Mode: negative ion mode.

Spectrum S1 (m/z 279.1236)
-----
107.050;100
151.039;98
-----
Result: C15H19O5-; most likely C15H20O5 as [M-H]-. No structure assigned. Class: Benzene and substituted derivatives. Eluted at 7.9 min. CE 35.
Fragment ions: 151.039 C8H7O3-; 107.050 C7H7O-
Possible structures for C15H20O5 [M-H]- (probability): 3-(4-carboxy-4-methylpentoxy)-4-methylbenzoic acid, Cc1ccc(C(=O)O)cc1OCCCC(C)(C)C(=O)O, p=0.28; not listed, p=0.72

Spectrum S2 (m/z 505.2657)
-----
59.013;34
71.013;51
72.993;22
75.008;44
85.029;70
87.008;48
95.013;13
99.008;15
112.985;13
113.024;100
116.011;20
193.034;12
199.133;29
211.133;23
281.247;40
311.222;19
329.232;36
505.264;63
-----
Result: Composition C24H41O11-; not identified further. Eluted at 7.9 min. CE 35.
Fragment ions: 505.264 precursor; 329.232 C18H33O5-; 311.222 C18H31O4-; 281.247 C18H33O2-; 211.133 C12H19O3-; 199.133 C11H19O3-; 193.034 C6H9O7-; 113.024 C5H5O3-; 99.008 C4H3O3-; 95.013 C5H3O2-; 87.008 C3H3O3-; 85.029 C4H5O2-; 75.008 C2H3O3-; 72.993 C2HO3-; 71.013 C3H3O2-; 59.013 C2H3O2-

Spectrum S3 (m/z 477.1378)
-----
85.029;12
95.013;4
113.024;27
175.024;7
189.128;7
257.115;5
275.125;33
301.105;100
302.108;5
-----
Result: Composition C21H26NaO11-; not identified further. Another ion of the same compound would help confirm this. Eluted at 8.0 min. CE 35.
Fragment ions: 301.105 C15H18NaO5-; 275.125 C14H20NaO4-; 257.115 C14H18NaO3-; 189.128 C13H17O-; 175.024 C6H7O6-; 113.024 C5H5O3-; 95.013 C5H3O2-; 85.029 C4H5O2-

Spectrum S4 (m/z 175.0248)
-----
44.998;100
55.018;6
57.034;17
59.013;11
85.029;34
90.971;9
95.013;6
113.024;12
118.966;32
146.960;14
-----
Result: C6H7O6-; most likely C6H8O6 as [M-H]-. No structure assigned. Eluted at 8.0 min. CE 35.
Fragment ions: 113.024 C5H5O3-; 95.013 C5H3O2-; 85.029 C4H5O2-; 59.013 C2H3O2-; 57.034 C3H5O-; 55.018 C3H3O-; 44.998 CHO2-
Possible structures for C6H8O6 [M-H]- (probability): 4,5-dehydro-glucuronic acid, O=C(O)C1=CC(O)C(O)C(O)O1, p=0.14; glucuronic acid gamma-lactone, O=C1OC2C(O)C(O)OC2C1O, p=0.10; Glucuronolactone, O=CC(O)C1OC(=O)C(O)C1O, p=0.06; 3,4,5-trihydroxy-2,7-dioxabicyclo[4.2.0]octan-8-one, O=C1OC2C1OC(O)C(O)C2O, p=0.03; not listed, p=0.67

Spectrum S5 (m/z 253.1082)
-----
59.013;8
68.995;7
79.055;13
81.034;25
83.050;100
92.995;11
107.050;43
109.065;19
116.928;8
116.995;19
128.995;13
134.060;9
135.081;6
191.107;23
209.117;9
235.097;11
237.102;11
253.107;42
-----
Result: C13H17O5-; most likely C13H18O5 as [M-H]-. No structure assigned. Eluted at 8.0 min. CE 35.
Fragment ions: 253.107 precursor; 235.097 C13H15O4-; 209.117 C12H17O3-; 191.107 C12H15O2-; 135.081 C9H11O-; 109.065 C7H9O-; 107.050 C7H7O-; 83.050 C5H7O-; 81.034 C5H5O-; 79.055 C6H7-; 59.013 C2H3O2-

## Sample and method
Sample origin: Homo sapiens
MS platform: Thermo Orbitrap Fusion Lumos Tribrid
Preparation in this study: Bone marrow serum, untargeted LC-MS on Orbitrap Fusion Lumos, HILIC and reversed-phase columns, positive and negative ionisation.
Time: day 28 after CAR T infusion
Method: reversed-phase negative
Material: bone marrow serum
Treatment: CD19 CAR T cell therapy
Clinical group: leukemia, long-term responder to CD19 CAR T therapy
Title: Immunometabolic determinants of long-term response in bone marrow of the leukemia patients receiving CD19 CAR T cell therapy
